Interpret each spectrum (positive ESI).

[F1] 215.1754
55.055:3 69.070:3 70.065:14[C4H8N+] 72.081:60[C4H10N+] 84.081:8[C5H10N+] 84.960:3 86.060:2 86.097:77[C5H12N+] 88.076:4[C4H10NO+] 100.076:7[C5H10NO+] 101.060:2 112.076:2 116.071:100[C5H10NO2+ (C6H13N lost)] 117.074:4 126.091:3 128.107:4[C7H14NO+ (C4H9NO lost)] 130.087:3 142.086:3 142.123:2 156.138:75[C9H18NO+ (C2H5NO lost)] 157.142:3 170.081:2 173.165:16[C9H21N2O+ (C2H2O lost)] 176.939:2 197.165:31[C11H21N2O+ (H2O lost)] 198.148:17[C11H20NO2+ (NH3 lost)] 215.175:52[precursor]
Interpretation: C11H23N2O2+; most likely C11H22N2O2 as [M+H]+. No structure assigned. RT 31 s.

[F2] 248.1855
52.049:3 55.055:5[C4H7+] 57.034:5[C3H5O+] 70.066:4[C4H8N+] 72.081:7[C4H10N+] 95.085:11[C7H11+] 100.075:11[C5H10NO+] 101.060:13[C5H9O2+] 113.096:10[C7H13O+] 118.086:24[C5H12NO2+] 125.155:6 138.091:5 174.113:20[C8H16NO3+ (C4H10O lost)] 203.118:7 212.165:5[C12H22NO2+ (2 H2O lost)] 230.175:20[C12H24NO3+ (H2O lost)] 231.076:8 231.113:5 248.186:100[precursor]
Interpretation: Composition C12H26NO4+; not identified further. RT 33 s.

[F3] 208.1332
55.055:14[C4H7+] 59.050:2 68.929:2 69.903:2 83.049:8[C5H7O+] 87.044:3[C4H7O2+] 88.935:2 101.060:25[C5H9O2+] 108.081:65[C7H10N+] 122.096:4[C8H12N+ (C4H6O2 lost)] 133.087:2 149.060:9[C9H9O2+ (C3H9N lost)] 164.071:3[C9H10NO2+ (C3H8 lost)] 165.065:5 166.086:2 185.920:2 192.065:3 208.133:100[precursor]
Interpretation: Composition C12H18NO2+; not identified further. RT 34 s.

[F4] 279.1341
56.050:5 70.065:21[C4H8N+] 74.060:13 84.081:4[C5H10N+] 91.054:6[C7H7+] 113.109:6 114.055:6[C5H8NO2+] 116.071:100[C5H10NO2+] 119.049:8[C8H7O+] 120.081:10[C8H10N+] 128.070:8 136.076:88[C8H10NO+] 141.102:9 169.134:11 202.866:4 215.139:25 233.131:8 234.112:15[C13H16NO3+ (CH3NO lost)] 246.944:4 261.127:6 262.107:10[C14H16NO4+ (NH3 lost)] 279.133:26[precursor]
Interpretation: [M+H]+ of C14H18N2O4. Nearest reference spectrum tyrosyl-proline, OC(=O)C1CCCN1C(=O)C(N)Cc1ccc(O)cc1; the fit is partial, so an isomer is as likely. Class: Carboxylic acids and derivatives. RT 35 s.

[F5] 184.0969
55.055:10[C4H7+] 83.049:6[C5H7O+] 84.044:27[C4H6NO+] 84.960:10 86.096:17[C5H12N+ (C4H2O3 lost)] 95.049:7[C6H7O+ (C3H7NO2 lost)] 101.060:30[C5H9O2+ (C4H5NO lost)] 102.091:47[C5H12NO+ (C4H2O2 lost)] 112.076:8[C6H10NO+ (C3H4O2 lost)] 124.076:12[C7H10NO+ (C2H4O2 lost)] 138.055:11[C7H8NO2+ (C2H6O lost)] 138.091:100[C8H12NO+ (CH2O2 lost)] 138.128:15 148.039:8 166.050:30 166.086:50[C9H12NO2+ (H2O lost)] 178.970:35 184.097:36[precursor]
Interpretation: Composition C9H14NO3+; not identified further. May be an in-source fragment. RT 35 s.

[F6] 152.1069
91.054:100[C7H7+ (C2H7NO lost)] 92.057:4 105.070:4 117.070:56[C9H9+ (H2O + NH3 lost)] 118.073:4 152.107:12[precursor]
Interpretation: Composition C9H14NO+; not identified further. Likely class: Benzene and substituted derivatives. RT 36 s.

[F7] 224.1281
50.924:6 55.055:18[C4H7+] 59.915:6 101.060:31[C5H9O2+] 120.081:10[C8H10N+] 124.075:36[C7H10NO+] 152.071:11[C8H10NO2+ (C4H8O lost)] 155.973:7 163.038:8 165.055:10[C9H9O3+ (C3H9N lost)] 178.086:9[C10H12NO2+ (C2H6O lost)] 188.024:9 206.078:13 224.128:100[precursor]
Interpretation: Composition C12H18NO3+; not identified further. RT 38 s.

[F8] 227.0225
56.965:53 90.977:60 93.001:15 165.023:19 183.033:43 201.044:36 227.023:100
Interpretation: Not annotated. RT 107 s.

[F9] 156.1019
67.055:28[C5H7+ (C3H7NO2 lost)] 72.081:3 72.937:4 73.938:2 74.097:5[C4H12N+ (C4H2O2 lost)] 90.948:2 93.070:10[C7H9+ (CH5NO2 lost)] 95.085:28[C7H11+ (CH3NO2 lost)] 96.089:3 110.071:3 111.080:10[C7H11O+ (CH3NO lost)] 113.964:4 114.966:3 115.964:7 130.062:2 139.075:100[C8H11O2+ (NH3 lost)] 140.078:6 156.102:28[precursor]
Interpretation: Composition C8H14NO2+; not identified further. RT 125 s.

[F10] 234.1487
55.055:28[C4H7+] 59.958:5 73.007:7 83.049:16[C5H7O+] 101.060:34[C5H9O2+] 134.096:81[C9H12N+] 175.111:6[C12H15O+ (C2H5NO lost)] 193.930:9 222.281:7 234.148:100[precursor]
Interpretation: Composition C14H20NO2+; not identified further. RT 125 s.

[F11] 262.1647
56.987:3 58.066:2 64.978:3 70.065:6[C4H8N+] 78.048:3 83.880:3 88.039:9[C3H6NO2+] 93.070:4 116.070:6[C5H10NO2+] 120.081:9[C8H10N+] 138.128:4[C9H16N+] 166.123:10[C10H16NO+ (C2H8O4 lost)] 182.154:10[C11H20NO+ (CH4O4 lost)] 184.133:100[C10H18NO2+ (C2H6O3 lost)] 185.136:3 202.091:4 202.144:5[C10H20NO3+ (C2H4O2 lost)] 208.133:4[C12H18NO2+ (3 H2O lost)] 223.156:3 226.144:17[C12H20NO3+ (2 H2O lost)] 231.024:3 244.153:4 262.165:28[precursor]
Interpretation: C12H24NO5+; most likely C12H23NO5 as [M+H]+. No structure assigned. RT 127 s.

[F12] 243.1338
81.868:5 84.044:66[C4H6NO+] 86.096:100[C5H12N+] 102.091:10[C5H12NO+] 116.021:5 129.066:7[C5H9N2O2+] 132.102:61[C6H14NO2+] 141.066:7[C6H9N2O2+] 197.128:46[C10H17N2O2+ (CH2O2 lost)] 243.135:9[precursor]
Interpretation: C11H19N2O4+; most likely C11H18N2O4 as [M+H]+. No structure assigned. Likely class: Carboxylic acids and derivatives. RT 134 s.
Possible structures for C11H18N2O4 [M+H]+ (probability): 0.07 3-(5-butan-2-yl-3,6-dioxopiperazin-2-yl)propanoic acid, CCC(C)C1NC(=O)C(CCC(=O)O)NC1=O; 0.06 PyroglutamylIsoleucine, CCC(C)C(NC(=O)C1CCC(=O)N1)C(=O)O; 0.05 Pyroglutamylleucine, CC(C)CC(NC(=O)C1CCC(=O)N1)C(=O)O; 0.82 other

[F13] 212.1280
55.055:13[C4H7+] 68.978:3 69.070:3 83.049:7[C5H7O+] 84.081:4 84.960:9 98.060:3 100.076:6[C5H10NO+] 101.060:18[C5H9O2+] 112.076:100[C6H10NO+] 156.175:3 166.122:32[C10H16NO+ (CH2O2 lost)] 194.117:54[C11H16NO2+ (H2O lost)] 195.121:5 212.128:36[precursor]
Interpretation: Composition C11H18NO3+; not identified further. RT 134 s.

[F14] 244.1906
67.055:2[C5H7+] 70.065:4[C4H8N+] 81.070:2[C6H9+] 86.096:41[C5H12N+] 95.085:3[C7H11+] 97.039:1 107.086:2[C8H11+] 132.102:2[C6H14NO2+] 166.069:1 198.130:1 199.090:1 208.170:4[C13H22NO+ (2 H2O lost)] 209.073:1 226.180:6[C13H24NO2+ (H2O lost)] 227.085:35 244.191:100[precursor]
Interpretation: Composition C13H26NO3+; not identified further. RT 137 s.

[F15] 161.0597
50.944:3 55.081:2 66.902:3 72.081:5 84.960:4 105.070:10[C8H9+ (C2O2 lost)] 117.069:3[C9H9+ (CO2 lost)] 119.085:5 133.065:13[C9H9O+ (CO lost)] 133.101:4 161.060:100[precursor]
Interpretation: Composition C10H9O2+; not identified further. RT 138 s.

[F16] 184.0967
52.038:2 84.960:8 96.080:4[C6H10N+ (C3H4O3 lost)] 110.060:22[C6H8NO+ (C3H6O2 lost)] 122.096:4 123.080:3 124.076:100[C7H10NO+ (C2H4O2 lost)] 125.079:5 125.096:3 138.091:27[C8H12NO+ (CH2O2 lost)] 156.102:2 166.086:25[C9H12NO2+ (H2O lost)] 184.097:56[precursor]
Interpretation: C9H14NO3+; most likely C9H13NO3 as [M+H]+. No structure assigned. RT 142 s.
Possible structures for C9H13NO3 [M+H]+ (probability): 0.07 CC1(C)OC(=O)C2C(=O)NCCC21; 0.04 O=C(O)CC12CCCN1C(=O)CC2 (in silico); 0.89 other

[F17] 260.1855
56.050:9[C3H6N+] 74.060:100[C3H8NO+] 84.081:3 103.054:3 105.934:3 112.039:6[C5H6NO2+] 131.049:4[C9H7O+] 260.185:11[precursor]
Interpretation: Ion formula probably C13H26NO4+. RT 144 s.

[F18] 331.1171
51.963:6 62.043:7 72.057:7 86.097:10 107.049:46[C7H7O+] 123.044:50[C7H7O2+] 132.069:7 147.044:8[C9H7O2+] 147.080:12[C10H11O+] 149.060:12[C9H9O2+] 161.061:12[C10H9O2+] 173.060:10[C11H9O2+] 175.076:56[C11H11O2+] 191.070:39[C11H11O3+] 219.065:39[C12H11O4+] 249.090:21[C17H13O2+ (CH6O4 lost)] 252.079:11 267.101:100[C17H15O3+ (CH2O2 + H2O lost)] 268.107:10 277.086:32[C18H13O3+ (3 H2O lost)] 295.096:26[C18H15O4+ (2 H2O lost)] 313.107:8[C18H17O5+ (H2O lost)]
Interpretation: C18H19O6+ fits the precursor and fragments; [M+H]+ of C18H18O6. Structure not assigned. RT 145 s.

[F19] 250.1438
74.894:4 107.026:4 137.060:4[C8H9O2+] 150.128:5[C10H16N+] 173.096:100[C12H13O+ (C2H7NO2 lost)] 187.112:13[C13H15O+ (CH5NO2 lost)] 189.852:4 210.995:4 215.107:27[C14H15O2+ (H2O + NH3 lost)] 226.954:7 233.117:20[C14H17O3+ (NH3 lost)] 250.144:60[precursor]
Interpretation: Composition C14H20NO3+; not identified further. RT 148 s.

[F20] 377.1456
57.034:7[C3H5O+] 69.034:18[C4H5O+] 71.050:6[C4H7O+] 71.937:5 172.087:10[C10H10N3+] 243.087:89[C12H11N4O2+ from *n1c2nc(=O)[nH]c(=O)c-2nc2cc(C)c(C)cc21] 244.092:8 359.132:7 370.235:6 377.145:100[precursor]
Interpretation: Best structure, with high confidence: Riboflavin, Cc1cc2nc3c(=O)[nH]c(=O)nc-3n(CC(O)C(O)C(O)CO)c2cc1C (C17H20N4O6, [M+H]+). Likely class: Pteridines and derivatives. RT 149 s.
Possible structures for C17H20N4O6 [M+H]+ (probability): 0.91 Riboflavin, Cc1cc2nc3c(=O)[nH]c(=O)nc-3n(CC(O)C(O)C(O)CO)c2cc1C; 0.09 other

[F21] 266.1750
92.050:2 100.076:69[C5H10NO+] 101.060:3 101.079:1 107.049:11[C7H7O+] 118.086:4[C5H12NO2+] 199.051:1 204.138:10[C13H18NO+ (C2H6O2 lost)] 250.941:1 266.175:100[precursor]
Interpretation: Composition C15H24NO3+; not identified further. RT 151 s.

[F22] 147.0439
91.054:35[C7H7+ (C2O2 lost)] 119.049:100[C8H7O+ (CO lost)] 119.085:2 120.052:4 122.019:2 124.015:28 142.026:3 147.044:87[precursor]
Interpretation: Composition C9H7O2+; not identified further. RT 153 s.

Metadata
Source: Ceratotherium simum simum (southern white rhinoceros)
Acquired on: Q Exactive
Study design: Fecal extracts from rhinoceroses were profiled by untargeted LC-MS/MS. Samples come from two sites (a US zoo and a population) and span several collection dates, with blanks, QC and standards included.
Setting: zoo
Latitude and longitude as deposited: 32.88 N, 117.23 W
Sex: female
Method: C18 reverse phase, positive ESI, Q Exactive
Material: feces
Extract: methanol-water (1:1)
Health: healthy
Dataset: SD Zoo - Rhino fecal samples 2019
Keywords: Rhino, fecal
Accession: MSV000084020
